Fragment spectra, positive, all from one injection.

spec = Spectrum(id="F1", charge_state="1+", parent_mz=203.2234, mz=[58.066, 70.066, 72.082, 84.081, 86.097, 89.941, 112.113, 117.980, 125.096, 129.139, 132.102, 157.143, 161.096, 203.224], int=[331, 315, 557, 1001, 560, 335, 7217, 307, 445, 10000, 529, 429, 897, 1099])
C10H26N4, seen as [M+H]+. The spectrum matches Spermine, NCCCNCCCCNCCCN (MSI level 2). Class: Organic nitrogen compounds / Organonitrogen compounds. tR 7.1 min.
Annotated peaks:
- 203.224 C10H27N4+ precursor
- 129.139 C7H17N2+ (loss of C3H10N2)
- 84.081 C5H10N+
- 72.082 C4H10N+
- 58.066 C3H8N+

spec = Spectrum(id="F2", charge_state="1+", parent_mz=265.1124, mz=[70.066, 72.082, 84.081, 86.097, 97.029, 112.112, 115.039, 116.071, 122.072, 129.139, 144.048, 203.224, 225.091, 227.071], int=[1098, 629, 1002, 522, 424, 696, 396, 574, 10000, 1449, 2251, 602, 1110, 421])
Ion formula C12H17N4OS+; adduct and structure open. Likely class: Diazines. (p = 0.99). tR 7.1 min.
Annotated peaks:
- 144.048 C6H10NOS+
- 122.072 C6H8N3+
- 112.112 C7H14N+
- 86.097 C5H12N+
- 84.081 C5H10N+
- 72.082 C4H10N+
- 70.066 C4H8N+

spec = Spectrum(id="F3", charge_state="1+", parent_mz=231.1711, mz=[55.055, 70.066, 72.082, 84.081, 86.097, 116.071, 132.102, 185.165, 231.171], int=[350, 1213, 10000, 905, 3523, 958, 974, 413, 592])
Likely formula C11H22N2O3 ([M+H]+, ion C11H23N2O3+). Likely class: Carboxylic acids and derivatives. (p = 0.97). tR 7.3 min.
Possible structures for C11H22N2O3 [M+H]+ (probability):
- Valylleucine, CC(C)CC(NC(=O)C(N)C(C)C)C(=O)O (0.08)
- ValylIsoleucine, CCC(C)C(NC(=O)C(N)C(C)C)C(=O)O (0.05)
- something else (0.87)
Annotated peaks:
- 231.171 C11H23N2O3+ precursor
- 185.165 C10H21N2O+ (loss of CH2O2)
- 132.102 C6H14NO2+ (loss of C5H9NO)
- 116.071 C5H10NO2+
- 86.097 C5H12N+
- 84.081 C5H10N+
- 72.082 C4H10N+
- 70.066 C4H8N+

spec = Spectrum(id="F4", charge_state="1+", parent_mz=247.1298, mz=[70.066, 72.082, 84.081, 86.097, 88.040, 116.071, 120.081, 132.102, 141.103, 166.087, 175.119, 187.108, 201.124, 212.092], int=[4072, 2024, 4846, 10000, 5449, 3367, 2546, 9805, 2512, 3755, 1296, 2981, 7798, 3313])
C10H18N2O5, [M+H]+: aspartylleucine or an isomer (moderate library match). CC(C)CC(NC(=O)C(N)CC(=O)O)C(=O)O. Class: Organic acids and derivatives / Carboxylic acids and derivatives. tR 7.4 min.
Annotated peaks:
- 212.092 C10H14NO4+ (loss of H2O + NH3)
- 201.124 C9H17N2O3+ (loss of CH2O2)
- 187.108 C8H15N2O3+ (loss of C2H4O2)
- 166.087 C9H12NO2+ (loss of CH7NO3)
- 141.103 C7H13N2O+
- 132.102 C6H14NO2+
- 120.081 C8H10N+
- 116.071 C5H10NO2+
- 88.040 C3H6NO2+
- 86.097 C5H12N+
- 84.081 C5H10N+
- 72.082 C4H10N+
- 70.066 C4H8N+

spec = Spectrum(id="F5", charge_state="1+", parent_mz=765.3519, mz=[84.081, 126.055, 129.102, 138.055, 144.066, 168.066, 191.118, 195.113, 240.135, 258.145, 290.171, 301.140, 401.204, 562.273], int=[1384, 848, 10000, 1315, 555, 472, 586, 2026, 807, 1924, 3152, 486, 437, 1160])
Likely formula C31H52N6O16 ([M+H]+, ion C31H53N6O16+). Likely class: Carboxylic acids and derivatives. (p = 0.92). tR 7.5 min.
Possible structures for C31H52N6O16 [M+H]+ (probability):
- CC(=O)NC1C(O)OC(CO)C(O)C1OC(C)C(=O)NC(C)C(=O)NC(CCC(=O)NC(CCCCN)C(=O)NC(C)C(=O)OC(C)C(=O)O)C(=O)O (in silico) (0.17)
- something else (0.83)
Annotated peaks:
- 301.140 C13H21N2O6+
- 290.171 C12H24N3O5+
- 258.145 C11H20N3O4+
- 240.135 C11H18N3O3+
- 195.113 C10H15N2O2+
- 191.118 C11H15N2O+
- 168.066 C8H10NO3+
- 144.066 C6H10NO3+
- 138.055 C7H8NO2+
- 129.102 C6H13N2O+
- 126.055 C6H8NO2+
- 84.081 C5H10N+

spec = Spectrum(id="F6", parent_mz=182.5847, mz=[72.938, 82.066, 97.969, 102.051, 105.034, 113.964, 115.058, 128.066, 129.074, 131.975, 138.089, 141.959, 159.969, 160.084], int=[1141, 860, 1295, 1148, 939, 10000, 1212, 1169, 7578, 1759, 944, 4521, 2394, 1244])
Unknown. tR 7.7 min.

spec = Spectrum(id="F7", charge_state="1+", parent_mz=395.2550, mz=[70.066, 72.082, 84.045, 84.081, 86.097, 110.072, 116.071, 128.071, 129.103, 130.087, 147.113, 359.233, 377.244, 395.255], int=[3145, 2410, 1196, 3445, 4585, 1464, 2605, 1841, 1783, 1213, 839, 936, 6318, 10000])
Ion formula probably C21H35N2O5+. (p = 0.76). tR 8.2 min.
Annotated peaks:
- 395.255 C21H35N2O5+ precursor
- 377.244 C21H33N2O4+ (loss of H2O)
- 359.233 C21H31N2O3+ (loss of 2 H2O)
- 147.113 C6H15N2O2+
- 130.087 C6H12NO2+
- 129.103 C6H13N2O+
- 128.071 C6H10NO2+
- 116.071 C5H10NO2+
- 86.097 C5H12N+
- 84.081 C5H10N+
- 84.045 C4H6NO+
- 72.082 C4H10N+
- 70.066 C4H8N+

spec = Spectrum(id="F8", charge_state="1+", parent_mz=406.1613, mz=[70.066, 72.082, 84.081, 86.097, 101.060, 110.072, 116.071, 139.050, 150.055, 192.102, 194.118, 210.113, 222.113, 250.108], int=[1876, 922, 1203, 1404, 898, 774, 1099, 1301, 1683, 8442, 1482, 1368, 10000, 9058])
C19H24N3O7+ fits the precursor and fragments; [M+H]+ of C19H23N3O7. Structure not assigned. tR 8.4 min.
Annotated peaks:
- 250.108 C13H16NO4+
- 222.113 C12H16NO3+
- 210.113 C11H16NO3+
- 194.118 C11H16NO2+
- 192.102 C11H14NO2+
- 150.055 C8H8NO2+
- 139.050 C6H7N2O2+
- 116.071 C5H10NO2+
- 110.072 C5H8N3+
- 101.060 C5H9O2+
- 86.097 C5H12N+
- 84.081 C5H10N+
- 72.082 C4H10N+
- 70.066 C4H8N+

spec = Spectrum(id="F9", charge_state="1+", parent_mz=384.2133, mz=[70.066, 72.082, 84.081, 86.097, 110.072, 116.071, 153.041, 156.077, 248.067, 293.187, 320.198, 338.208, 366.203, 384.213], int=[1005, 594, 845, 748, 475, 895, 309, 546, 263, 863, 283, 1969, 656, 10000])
Likely formula C18H29N3O6 ([M+H]+, ion C18H30N3O6+). (p = 0.73). tR 8.4 min.
Possible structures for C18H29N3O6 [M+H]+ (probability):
- CCCNC(=O)C1OC1C(=O)NC(C(=O)N1CCCC1C(=O)O)C(C)CC (0.19)
- something else (0.81)
Annotated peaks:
- 384.213 C18H30N3O6+ precursor
- 366.203 C18H28N3O5+ (loss of H2O)
- 338.208 C17H28N3O4+ (loss of CH2O2)
- 320.198 C17H26N3O3+ (loss of CH2O2 + H2O)
- 293.187 C16H25N2O3+ (loss of C2H5NO3)
- 156.077 C6H10N3O2+
- 116.071 C5H10NO2+
- 110.072 C5H8N3+
- 86.097 C5H12N+
- 84.081 C5H10N+
- 72.082 C4H10N+
- 70.066 C4H8N+

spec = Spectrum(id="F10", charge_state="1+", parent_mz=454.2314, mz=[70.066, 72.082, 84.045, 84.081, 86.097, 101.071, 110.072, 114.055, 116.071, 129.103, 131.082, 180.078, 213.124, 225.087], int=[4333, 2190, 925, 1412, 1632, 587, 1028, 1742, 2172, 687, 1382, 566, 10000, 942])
Likely formula C20H31N5O7 ([M+H]+, ion C20H32N5O7+). Likely class: Polypeptides. (p = 0.90). tR 8.6 min.
Possible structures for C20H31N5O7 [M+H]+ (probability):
- CC(=O)NC(C)C(=O)NC(CCC(N)=O)C(=O)N1CCCC1C(=O)N1CCCC1C(=O)O (in silico) (0.22)
- something else (0.78)
Annotated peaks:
- 213.124 C10H17N2O3+
- 180.078 C8H10N3O2+
- 131.082 C5H11N2O2+
- 129.103 C6H13N2O+
- 116.071 C5H10NO2+
- 114.055 C5H8NO2+
- 110.072 C5H8N3+
- 101.071 C4H9N2O+
- 86.097 C5H12N+
- 84.081 C5H10N+
- 84.045 C4H6NO+
- 72.082 C4H10N+
- 70.066 C4H8N+

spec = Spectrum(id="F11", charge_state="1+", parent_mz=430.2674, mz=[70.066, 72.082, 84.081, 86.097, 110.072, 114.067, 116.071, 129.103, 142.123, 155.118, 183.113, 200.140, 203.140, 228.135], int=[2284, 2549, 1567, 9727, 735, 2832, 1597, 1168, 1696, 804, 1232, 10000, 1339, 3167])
Likely formula C19H35N5O6 ([M+H]+, ion C19H36N5O6+). (p = 0.95). tR 8.8 min.
Annotated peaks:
- 228.135 C10H18N3O3+
- 203.140 C9H19N2O3+
- 200.140 C9H18N3O2+
- 183.113 C9H15N2O2+
- 155.118 C8H15N2O+
- 142.123 C8H16NO+
- 129.103 C6H13N2O+
- 116.071 C5H10NO2+
- 114.067 C4H8N3O+
- 110.072 C5H8N3+
- 86.097 C5H12N+
- 84.081 C5H10N+
- 72.082 C4H10N+
- 70.066 C4H8N+

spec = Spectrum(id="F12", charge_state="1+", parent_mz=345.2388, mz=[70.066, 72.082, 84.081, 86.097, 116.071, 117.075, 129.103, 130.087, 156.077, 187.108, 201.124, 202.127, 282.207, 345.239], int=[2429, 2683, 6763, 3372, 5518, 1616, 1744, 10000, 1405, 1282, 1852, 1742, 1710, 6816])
Likely formula C17H32N2O5 ([M+H]+, ion C17H33N2O5+). (p = 0.81). tR 8.8 min.
Possible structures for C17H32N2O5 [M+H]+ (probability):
- NCCCCC(NC(=O)CCCCCCCCCC(=O)O)C(=O)O (in silico) (0.07)
- NC(CCCCNC(=O)CCCCCCCCCC(=O)O)C(=O)O (in silico) (0.03)
- something else (0.90)
Annotated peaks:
- 345.239 C17H33N2O5+ precursor
- 282.207 C16H28NO3+ (loss of CH5NO2)
- 201.124 C9H17N2O3+
- 187.108 C8H15N2O3+
- 130.087 C6H12NO2+
- 129.103 C6H13N2O+
- 116.071 C5H10NO2+
- 86.097 C5H12N+
- 84.081 C5H10N+
- 72.082 C4H10N+
- 70.066 C4H8N+

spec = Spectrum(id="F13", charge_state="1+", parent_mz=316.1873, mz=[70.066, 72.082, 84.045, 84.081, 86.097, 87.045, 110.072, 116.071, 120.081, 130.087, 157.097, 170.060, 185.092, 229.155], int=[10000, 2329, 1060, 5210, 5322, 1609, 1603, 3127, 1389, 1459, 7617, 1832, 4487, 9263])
Likely formula C14H25N3O5 ([M+H]+, ion C14H26N3O5+). (p = 0.95). tR 8.8 min.
Possible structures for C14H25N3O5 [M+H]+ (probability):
- Ser-Pro-Ile, CCC(C)C(NC(=O)C1CCCN1C(=O)C(N)CO)C(=O)O (0.55)
- Ser-Pro-Leu, CC(C)CC(NC(=O)C1CCCN1C(=O)C(N)CO)C(=O)O (0.10)
- something else (0.35)
Annotated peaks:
- 229.155 C11H21N2O3+ (loss of C3H5NO2)
- 185.092 C8H13N2O3+
- 170.060 C11H8NO+
- 157.097 C7H13N2O2+
- 130.087 C6H12NO2+
- 120.081 C8H10N+
- 116.071 C5H10NO2+
- 110.072 C5H8N3+
- 87.045 C4H7O2+
- 86.097 C5H12N+
- 84.081 C5H10N+
- 84.045 C4H6NO+
- 72.082 C4H10N+
- 70.066 C4H8N+

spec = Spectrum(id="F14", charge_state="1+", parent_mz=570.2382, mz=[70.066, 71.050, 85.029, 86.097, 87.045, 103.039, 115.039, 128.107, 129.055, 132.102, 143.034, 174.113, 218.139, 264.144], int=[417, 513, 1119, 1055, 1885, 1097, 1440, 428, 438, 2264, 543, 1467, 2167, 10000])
Ion formula C23H40NO15+; adduct and structure open. (p = 0.96). tR 9.1 min.
Annotated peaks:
- 264.144 C11H22NO6+
- 218.139 C10H20NO4+
- 174.113 C8H16NO3+
- 143.034 C6H7O4+
- 132.102 C6H14NO2+
- 129.055 C6H9O3+
- 128.107 C7H14NO+
- 115.039 C5H7O3+
- 103.039 C4H7O3+
- 87.045 C4H7O2+
- 86.097 C5H12N+
- 85.029 C4H5O2+
- 71.050 C4H7O+
- 70.066 C4H8N+

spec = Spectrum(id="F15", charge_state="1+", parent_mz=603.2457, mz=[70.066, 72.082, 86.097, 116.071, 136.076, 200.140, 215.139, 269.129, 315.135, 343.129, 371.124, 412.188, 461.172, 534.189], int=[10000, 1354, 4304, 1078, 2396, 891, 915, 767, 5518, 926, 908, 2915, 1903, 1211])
Likely formula C32H34N4O8 ([M+H]+, ion C32H35N4O8+). Likely class: Carboxylic acids and derivatives. (p = 0.96). tR 9.1 min.
Annotated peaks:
- 534.189 C28H28N3O8+ (loss of C4H7N)
- 461.172 C26H25N2O6+
- 412.188 C22H26N3O5+
- 371.124 C19H19N2O6+
- 343.129 C18H19N2O5+
- 315.135 C17H19N2O4+
- 269.129 C16H17N2O2+
- 215.139 C10H19N2O3+
- 200.140 C9H18N3O2+
- 136.076 C8H10NO+
- 116.071 C5H10NO2+
- 86.097 C5H12N+
- 72.082 C4H10N+
- 70.066 C4H8N+

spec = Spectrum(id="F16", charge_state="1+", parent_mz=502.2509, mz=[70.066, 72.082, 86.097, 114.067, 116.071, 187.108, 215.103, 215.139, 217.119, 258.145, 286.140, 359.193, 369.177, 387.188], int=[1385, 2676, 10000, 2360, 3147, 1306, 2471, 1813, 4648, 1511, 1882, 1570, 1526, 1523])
Likely formula C21H35N5O9 ([M+H]+, ion C21H36N5O9+). Likely class: Polypeptides. (p = 0.97). tR 9.2 min.
Annotated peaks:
- 387.188 C16H27N4O7+
- 369.177 C16H25N4O6+
- 359.193 C15H27N4O6+
- 286.140 C12H20N3O5+
- 258.145 C11H20N3O4+
- 217.119 C9H17N2O4+
- 215.139 C10H19N2O3+
- 215.103 C9H15N2O4+
- 187.108 C8H15N2O3+
- 116.071 C5H10NO2+
- 114.067 C4H8N3O+
- 86.097 C5H12N+
- 72.082 C4H10N+
- 70.066 C4H8N+

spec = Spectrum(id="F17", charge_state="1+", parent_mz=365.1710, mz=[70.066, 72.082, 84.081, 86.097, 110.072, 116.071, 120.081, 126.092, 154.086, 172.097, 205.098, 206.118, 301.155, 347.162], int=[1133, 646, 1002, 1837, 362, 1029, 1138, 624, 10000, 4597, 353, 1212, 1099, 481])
Likely formula C18H24N2O6 ([M+H]+, ion C18H25N2O6+). Likely class: Carboxylic acids and derivatives. (p = 0.97). tR 9.2 min.
Annotated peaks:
- 347.162 C18H23N2O5+ (loss of H2O)
- 301.155 C17H21N2O3+ (loss of CH2O2 + H2O)
- 206.118 C12H16NO2+
- 172.097 C8H14NO3+
- 154.086 C8H12NO2+
- 126.092 C7H12NO+
- 120.081 C8H10N+
- 116.071 C5H10NO2+
- 86.097 C5H12N+
- 84.081 C5H10N+
- 72.082 C4H10N+
- 70.066 C4H8N+

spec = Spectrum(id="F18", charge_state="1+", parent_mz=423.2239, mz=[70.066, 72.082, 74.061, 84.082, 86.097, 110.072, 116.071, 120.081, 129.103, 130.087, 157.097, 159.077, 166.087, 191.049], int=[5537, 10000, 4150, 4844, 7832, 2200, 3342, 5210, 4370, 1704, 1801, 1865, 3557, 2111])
Likely formula C20H30N4O6 ([M+H]+, ion C20H31N4O6+). (p = 0.91). tR 9.2 min.
Annotated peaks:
- 166.087 C9H12NO2+
- 159.077 C6H11N2O3+
- 157.097 C7H13N2O2+
- 130.087 C6H12NO2+
- 129.103 C6H13N2O+
- 120.081 C8H10N+
- 116.071 C5H10NO2+
- 110.072 C5H8N3+
- 86.097 C5H12N+
- 84.082 C5H10N+
- 74.061 C3H8NO+
- 72.082 C4H10N+
- 70.066 C4H8N+

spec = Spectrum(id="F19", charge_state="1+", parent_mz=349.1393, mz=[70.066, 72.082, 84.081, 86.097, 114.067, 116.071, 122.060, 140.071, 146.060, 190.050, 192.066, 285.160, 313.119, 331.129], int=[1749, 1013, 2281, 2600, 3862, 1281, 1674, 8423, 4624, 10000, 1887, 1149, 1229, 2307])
Likely formula C17H20N2O6 ([M+H]+, ion C17H21N2O6+). (p = 0.81). tR 9.4 min.
Annotated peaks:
- 331.129 C17H19N2O5+ (loss of H2O)
- 313.119 C17H17N2O4+ (loss of 2 H2O)
- 192.066 C10H10NO3+
- 190.050 C10H8NO3+
- 146.060 C9H8NO+
- 140.071 C7H10NO2+
- 122.060 C7H8NO+
- 86.097 C5H12N+
- 84.081 C5H10N+
- 72.082 C4H10N+
- 70.066 C4H8N+

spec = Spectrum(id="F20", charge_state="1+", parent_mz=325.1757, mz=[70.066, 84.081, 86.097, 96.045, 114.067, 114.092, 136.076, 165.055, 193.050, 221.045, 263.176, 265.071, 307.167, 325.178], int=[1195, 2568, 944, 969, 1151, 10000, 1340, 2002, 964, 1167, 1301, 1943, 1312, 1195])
Ion formula probably C16H25N2O5+. (p = 0.84). tR 9.4 min.
Annotated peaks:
- 325.178 C16H25N2O5+ precursor
- 307.167 C16H23N2O4+ (loss of H2O)
- 263.176 C15H23N2O2+ (loss of CH2O3)
- 193.050 C10H9O4+
- 165.055 C9H9O3+
- 136.076 C8H10NO+
- 114.092 C6H12NO+
- 96.045 C5H6NO+
- 86.097 C5H12N+
- 84.081 C5H10N+
- 70.066 C4H8N+

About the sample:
Organism: Mus musculus
Instrument: Q-Exactive
Study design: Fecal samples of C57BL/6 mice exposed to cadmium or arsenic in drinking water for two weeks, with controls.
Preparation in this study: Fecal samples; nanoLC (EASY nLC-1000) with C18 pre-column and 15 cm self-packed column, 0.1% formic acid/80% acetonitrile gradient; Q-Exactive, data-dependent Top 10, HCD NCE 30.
Method: nanoLC Q-Exactive positive DDA
Time: 2 weeks exposure
Medium: drinking water
Strain: C57BL/6
Material: feces
Data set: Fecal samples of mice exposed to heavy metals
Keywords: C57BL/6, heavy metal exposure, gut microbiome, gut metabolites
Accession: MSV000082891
